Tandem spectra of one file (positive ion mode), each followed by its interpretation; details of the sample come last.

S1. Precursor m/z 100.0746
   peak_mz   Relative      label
    54.035          4
    56.049         61   C3H6N+
    57.059          9
    57.070          8    C4H9+
    58.065         58   C3H8N+
    59.067         12
    60.044        100  C2H6NO+
    61.039         26
    72.081         13  C4H10N+
    74.096         14
    75.094          5
    82.066         39   C5H8N+
    84.960         15
   100.075         80 C5H10NO+ (precursor)
Annotation?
Ion formula C5H10NO+; adduct and structure open. Retention 7.6 min.

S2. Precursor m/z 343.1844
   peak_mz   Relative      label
   105.034         14   C7H5O+
   130.066         37   C9H8N+
   153.066         20 C7H9N2O2+
   155.081         13 C7H11N2O2+
   163.075         13 C10H11O2+
   170.061         15 C11H8NO+
   195.087          7 C8H11N4O2+
   197.104          7 C8H13N4O2+
   283.156          8 C16H19N4O+
   284.140        100 C16H18N3O2+
   285.144         24
   326.160         17 C17H20N5O2+
   327.166          7
   343.188         39 C17H23N6O2+ (precursor)
Identity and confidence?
Ion C17H23N6O2+, likely [M+H]+ of C17H22N6O2; structure open. Retention 9.3 min.
Candidates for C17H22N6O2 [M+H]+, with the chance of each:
NC(N)=NCCCC1NC(=O)C(Cc2c[nH]c3ccccc23)NC1=O: 0.17
other: 0.83

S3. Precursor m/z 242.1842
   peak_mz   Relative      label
    84.081         53  C5H10N+
    85.040         30 C3H5N2O+
    85.084         23
    86.097         16  C5H12N+
   113.108         44 C6H13N2+
   115.979         14
   141.103         70 C7H13N2O+
   142.106         13
   152.142         16
   169.098         18 C8H13N2O2+
   197.165         29 C11H21N2O+
   198.166         17
   225.161        100 C12H21N2O2+
   226.163         22
What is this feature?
Ion C12H24N3O2+, likely [M+H]+ of C12H23N3O2; structure open. Retention 8.5 min.
Candidates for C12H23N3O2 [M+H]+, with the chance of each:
3-(4-aminobutyl)-6-(2-methylpropyl)piperazine-2,5-dione, CC(C)CC1NC(=O)C(CCCCN)NC1=O: 0.40
3-(4-aminobutyl)-6-[(2S)-butan-2-yl]piperazine-2,5-dione, CCC(C)C1NC(=O)C(CCCCN)NC1=O (in silico): 0.10
other: 0.50

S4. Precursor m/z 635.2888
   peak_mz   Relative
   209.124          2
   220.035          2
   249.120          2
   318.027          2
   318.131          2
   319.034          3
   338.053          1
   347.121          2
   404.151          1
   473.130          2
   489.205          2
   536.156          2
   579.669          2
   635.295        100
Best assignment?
Unassigned. Retention 9.7 min.

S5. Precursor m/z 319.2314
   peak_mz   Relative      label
    84.080         51  C5H10N+
    85.089         10
   100.040         46 C4H6NO2+
   102.091        100 C5H12NO+
   103.095          8
   119.118         17 C5H15N2O+
   122.096          9  C8H12N+
   138.091         11 C8H12NO+
   140.073         12
   154.085         18 C6H10N4O+•
   165.103         22
   168.101          9 C9H14NO2+
   201.124         84 C9H17N2O3+
   202.127          9
Annotation?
Ion C14H31N4O4+, likely [M+H]+ of C14H30N4O4; structure open. Retention 10.1 min.
Candidates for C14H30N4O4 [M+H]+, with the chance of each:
NCCCCCN(O)C(=O)CCC(=O)NCCCCCNO (in silico): 0.17
NCCCCCN(O)C(=O)CCC(=O)N(O)CCCCCN (in silico): 0.04
other: 0.79

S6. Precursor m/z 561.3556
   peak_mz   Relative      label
    84.080          9  C5H10N+
   102.092          8 C5H12NO+
   119.116          9
   201.124        100 C9H17N2O3+
   243.134        100 C11H19N2O4+
   244.137         12
   245.139          5
   319.234         49 C14H31N4O4+
   320.239         14
   361.244          5 C16H33N4O5+
   362.248          5
   401.239         12 C18H33N4O6+
   443.249         16 C20H35N4O7+
   561.360         71 C25H49N6O8+ (precursor)
Identity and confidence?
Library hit: deferoxamine; C25H48N6O8; [M+H]+; CC(=O)N(O)CCCCCNC(=O)CCC(=O)N(O)CCCCCNC(=O)CCC(=O)N(O)CCCCCN. Retention 10.2 min.

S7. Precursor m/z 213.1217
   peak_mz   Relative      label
    68.049         13   C4H6N+
    70.065         15   C4H8N+
    72.081        100  C4H10N+
    73.083          9
    86.059         40  C4H8NO+
    87.063         11
    92.949          8
   100.076         10 C5H10NO+
   114.055         24 C5H8NO2+
   122.096         19  C8H12N+
   139.123         11 C8H15N2+
   140.107          7 C8H14NO+
   185.129         26 C9H17N2O2+
   213.124         45 C10H17N2O3+ (precursor)
What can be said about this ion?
Ion C10H17N2O3+, likely [M+H]+ of C10H16N2O3; structure open. Retention 8.8 min.
Candidates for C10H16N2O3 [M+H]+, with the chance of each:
CC(C)C1NC(=O)C2CC(O)CN2C1=O: 0.24
CC(C)C1NC(=O)C2C(O)CCN2C1=O: 0.09
CC(C)C1N=C(O)C2CCC(O)N2C1=O (in silico): 0.05
other: 0.62

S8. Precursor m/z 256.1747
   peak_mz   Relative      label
    60.054          4
    72.081          6  C4H10N+
    98.060          7  C5H8NO+
    99.092          3
   127.085          7
   152.108          5 C9H14NO+
   168.149          3
   169.134         41 C9H17N2O+
   170.137          5
   197.129        100 C10H17N2O2+
   198.132         16
   214.154          3
   239.150          9 C11H19N4O2+
   256.177         17 C11H22N5O2+ (precursor)
What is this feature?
Ion C11H22N5O2+, likely [M+H]+ of C11H21N5O2; structure open. Retention 6.5 min.
Candidates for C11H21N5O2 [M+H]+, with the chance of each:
CC(C)C1NC(=O)C(CCCNC(=N)N)NC1=O (in silico): 0.18
other: 0.82

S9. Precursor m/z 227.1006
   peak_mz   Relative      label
    55.054          8    C4H7+
    70.065        100   C4H8N+
    71.069         21
    84.044         42  C4H6NO+
   118.969          6
   119.027         17
   125.070         10 C6H9N2O+
   131.035          6
   136.060          8 C4H10NO4+
   139.089          8
   181.097         17 C9H13N2O2+
   197.135         18
   209.092         15 C10H13N2O3+
   209.141         14
Which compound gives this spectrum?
Ion formula C10H15N2O4+; adduct and structure open. Retention 8.0 min.

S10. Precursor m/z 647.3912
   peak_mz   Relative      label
   201.124         16 C9H17N2O3+
   205.154          6 C9H21N2O3+
   243.133         43 C11H19N2O4+
   244.137          6
   269.149          5 C13H21N2O4+
   283.129          4
   361.243          4
   388.265          4
   401.239          4
   405.271         31 C18H37N4O6+
   406.274          8
   407.278          4
   443.250         10 C20H35N4O7+
   647.397        100 C29H55N6O10+ (precursor)
What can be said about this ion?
Ion C29H55N6O10+, likely [M+H]+ of C29H54N6O10; structure open. Retention 10.5 min.

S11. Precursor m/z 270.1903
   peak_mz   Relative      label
    60.055          3
    86.097          5  C5H12N+
    98.060         15  C5H8NO+
   141.103          3
   166.124          3
   182.166          2
   183.150         33 C10H19N2O+
   184.153          8
   210.160          2
   211.145        100 C11H19N2O2+
   212.149         14
   253.166          9 C12H21N4O2+
   254.169          2
   270.192         22 C12H24N5O2+ (precursor)
Which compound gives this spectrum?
Ion formula C12H24N5O2+; adduct and structure open. Retention 8.7 min.

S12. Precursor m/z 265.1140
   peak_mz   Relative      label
    86.060          5  C4H8NO+
    86.097        100  C5H12N+
   114.055         21 C5H8NO2+
   199.144          2
   227.139         49
   228.142          2
   265.116          2 C11H18N2NaO4+ (precursor)
Annotation?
Ion C11H18N2NaO4+, likely [M+Na]+ of C11H18N2O4; structure open. Likely class: Carboxylic acids and derivatives. This ion alone may not settle the call. Retention 10.8 min.

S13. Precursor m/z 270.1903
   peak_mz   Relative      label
    60.056          8
    70.066          4   C4H8N+
    86.097          5  C5H12N+
    98.060         12  C5H8NO+
   112.086          5 C5H10N3+
   141.102          5 C7H13N2O+
   183.150         35 C10H19N2O+
   184.155          5
   190.944          7
   210.162          7
   211.145        100 C11H19N2O2+
   212.147         18
   253.167          9 C12H21N4O2+
   270.192         24 C12H24N5O2+ (precursor)
Which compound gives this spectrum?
Ion C12H24N5O2+, likely [M+H]+ of C12H23N5O2; structure open. Likely class: Carboxylic acids and derivatives. Retention 9.4 min.
Candidates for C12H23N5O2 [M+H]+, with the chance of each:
cyclo(L-Leu-Arg), CC(C)CC1NC(=O)C(CCCNC(=N)N)NC1=O: 0.44
CCC(C)C1NC(=O)C(CCCNC(=N)N)NC1=O (in silico): 0.07
other: 0.49

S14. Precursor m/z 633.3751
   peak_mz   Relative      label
   102.091         10 C5H12NO+
   144.103          6 C7H14NO2+
   154.084          9
   191.138         10 C8H19N2O3+
   201.125         31 C9H17N2O3+
   243.135        100
   244.139         11
   245.137          6
   391.255         53 C17H35N4O6+
   392.260         14
   401.238          9
   443.249         10 C20H35N4O7+
   444.254          6
   633.380         46 C28H53N6O10+ (precursor)
Which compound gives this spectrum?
Ion C28H53N6O10+, likely [M+H]+ of C28H52N6O10; structure open. Retention 10.5 min.
Candidates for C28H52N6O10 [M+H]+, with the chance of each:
CC(=O)N(O)CCCCCNC(=O)CCC(=O)N(O)CCCCCNC(=O)CCC(=O)N(O)CCCCCNC(=O)C(C)O (in silico): 0.20
other: 0.80

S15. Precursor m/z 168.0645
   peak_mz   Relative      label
    67.054         27    C5H7+
    78.997         15
    79.041          6
    86.018         23
    86.963          5
    88.981         50
    92.050          8   C6H6N+
    94.065         23   C6H8N+
    98.985          6
   107.036         43 C6H5NO+•
   122.059         56
   135.031         17
   150.055        100 C8H8NO2+
   151.058         17
What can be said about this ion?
Ion C8H10NO3+, likely [M+H]+ of C8H9NO3; structure open. Likely class: Benzene and substituted derivatives. Retention 7.9 min.
Candidates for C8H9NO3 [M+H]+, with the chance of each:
2-Amino-3-methoxybenzoic acid, COc1cccc(C(=O)O)c1N: 0.23
other: 0.77

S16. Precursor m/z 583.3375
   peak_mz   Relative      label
   106.062          1 C5H9NNa+
   183.110          2 C7H16N2NaO2+
   223.107          1
   283.127          4
   323.205          1
   383.227          4
   384.229          1
   423.219          1
   465.233          1 C20H34N4NaO7+
   483.243         14 C20H36N4NaO8+
   484.246          3
   523.319          1
   583.343        100 C25H48N6NaO8+ (precursor)
Identity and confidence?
[M+Na]+ of C25H48N6O8: deferoxamine, CC(=O)N(O)CCCCCNC(=O)CCC(=O)N(O)CCCCCNC(=O)CCC(=O)N(O)CCCCCN, or an isomer much like it. Retention 10.1 min.
Candidates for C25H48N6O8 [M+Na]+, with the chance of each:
deferoxamine, CC(=O)N(O)CCCCCNC(=O)CCC(=O)N(O)CCCCCNC(=O)CCC(=O)N(O)CCCCCN: 0.36
CCCC(CNC(=O)CCC(=O)N(O)CCCCCN)N(O)C(=O)CCC(=O)NCCCCCN(O)C(C)=O: 0.10
CCC(=O)N(C(=O)N(O)CCCCCN)C(CC)CCN(O)C(=O)CCC(=O)NCCCCCN(O)C(C)=O: 0.09
CC(=O)ONCCCCCNC(=O)CCC(=O)N(O)CCCCCNC(=O)CCC(=O)N(O)CCCCCN: 0.08
other: 0.37

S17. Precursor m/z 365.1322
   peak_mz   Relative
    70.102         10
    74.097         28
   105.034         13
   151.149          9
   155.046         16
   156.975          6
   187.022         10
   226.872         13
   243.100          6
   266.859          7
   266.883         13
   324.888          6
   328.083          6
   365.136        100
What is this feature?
No annotation. Retention 6.9 min.

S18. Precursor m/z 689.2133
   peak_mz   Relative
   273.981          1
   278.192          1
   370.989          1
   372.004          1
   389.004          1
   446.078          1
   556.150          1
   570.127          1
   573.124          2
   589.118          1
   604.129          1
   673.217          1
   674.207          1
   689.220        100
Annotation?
Unknown. Retention 9.0 min.

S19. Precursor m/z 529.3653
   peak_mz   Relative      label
   167.117          8 C9H15N2O+
   168.102         11 C9H14NO2+
   185.128         18 C9H17N2O2+
   201.122          8
   227.139         37 C11H19N2O3+
   243.137          7
   267.134         20
   287.245         21 C14H31N4O2+
   303.238         27 C14H31N4O3+
   345.250         32 C16H33N4O4+
   369.249         15 C18H33N4O4+
   385.243         19 C18H33N4O5+
   427.253         21
   529.371        100 C25H49N6O6+ (precursor)
What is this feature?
Ion C25H49N6O6+, likely [M+H]+ of C25H48N6O6; structure open. Retention 9.6 min.
Candidates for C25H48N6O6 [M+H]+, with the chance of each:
CC(=O)NCCCCCNC(=O)CCC(=O)NCCCCCNC(=O)CCC(=O)N(O)CCCCCN (in silico): 0.05
CC(=O)NCCCCCNC(=O)CCC(=O)N(O)CCCCCNC(=O)CCC(=O)NCCCCCN (in silico): 0.04
CC(=O)NCCCCCNC(=O)CCC(=O)NCCCCCNC(=O)CCC(=O)NCCCCCNO: 0.03
other: 0.88

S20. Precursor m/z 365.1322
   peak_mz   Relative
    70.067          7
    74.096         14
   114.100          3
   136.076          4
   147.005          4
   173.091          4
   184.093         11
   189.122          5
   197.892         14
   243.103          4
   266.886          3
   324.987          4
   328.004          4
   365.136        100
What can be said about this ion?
Unassigned. Retention 7.9 min.

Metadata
Sample origin: Streptomyces sp.
Material: culture broth
Extract: XAD resin adsorption
Strain: CBMAI 2043
Title: Endophytic Streptomyces sp. CBMAI 2043
Keywords: Streptomyces, endophytic, Citrus
